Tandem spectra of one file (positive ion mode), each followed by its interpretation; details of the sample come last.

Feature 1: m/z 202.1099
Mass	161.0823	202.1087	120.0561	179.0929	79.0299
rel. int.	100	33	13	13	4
annotation	C8H9N4+ loss of C2H3N	C10H12N5+ (precursor)	C6H6N3+ loss of C4H6N2	-	C4H3N2+
Interpretation: Ion formula C10H12N5+; adduct and structure open. (p = 0.99). Observed at 5117 s.

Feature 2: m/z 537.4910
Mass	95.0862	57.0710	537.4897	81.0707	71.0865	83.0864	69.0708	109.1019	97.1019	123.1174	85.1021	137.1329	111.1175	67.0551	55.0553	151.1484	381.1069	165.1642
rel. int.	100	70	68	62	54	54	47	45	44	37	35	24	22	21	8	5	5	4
annotation	C7H11+	C4H9+	C34H65O4+ (precursor)	C6H9+	C5H11+	C6H11+	C5H9+	C8H13+	C7H13+	C9H15+	C6H13+	C10H17+	C8H15+	C5H7+	C4H7+	C11H19+	-	C12H21+
Interpretation: Ion formula probably C34H65O4+. Observed at 5118 s.

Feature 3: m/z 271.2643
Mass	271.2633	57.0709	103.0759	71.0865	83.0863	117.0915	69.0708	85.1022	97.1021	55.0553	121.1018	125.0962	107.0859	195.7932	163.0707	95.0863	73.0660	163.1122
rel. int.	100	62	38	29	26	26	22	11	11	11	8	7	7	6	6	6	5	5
annotation	C17H35O2+ (precursor)	C4H9+	C5H11O2+	C5H11+	C6H11+	C6H13O2+	C5H9+	C6H13+	C7H13+	C4H7+	C9H13+	C8H13O+	C8H11+	-	-	C7H11+	C4H9O+	-
Interpretation: C17H35O2+; most likely C17H34O2 as [M+H]+. No structure assigned. Class: Fatty Acyls. (p = 0.95). Observed at 5120 s.
Chance of each structure for C17H34O2 [M+H]+: Methyl hexadecanoate, CCCCCCCCCCCCCCCC(=O)OC 37% | other 63%

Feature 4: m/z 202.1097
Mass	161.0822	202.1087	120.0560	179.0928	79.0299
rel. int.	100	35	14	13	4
annotation	C8H9N4+ loss of C2H3N	C10H12N5+ (precursor)	C6H6N3+ loss of C4H6N2	-	C4H3N2+
Interpretation: Ion formula C10H12N5+; adduct and structure open. (p = 0.99). Observed at 5120 s.

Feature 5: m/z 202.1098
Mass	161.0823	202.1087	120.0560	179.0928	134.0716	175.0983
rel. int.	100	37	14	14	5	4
annotation	C8H9N4+ loss of C2H3N	C10H12N5+ (precursor)	C6H6N3+ loss of C4H6N2	-	C7H8N3+ loss of C3H4N2	C9H11N4+ loss of HCN
Interpretation: Ion formula C10H12N5+; adduct and structure open. (p = 0.99). Observed at 5119 s.

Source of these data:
Sample origin: Streptomyces coelicolor
MS platform: Diones UltiMate 3000
Preparation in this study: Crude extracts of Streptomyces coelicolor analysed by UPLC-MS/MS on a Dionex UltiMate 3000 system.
Title: Streptomyces data August 2019
Keywords: Streptomyces
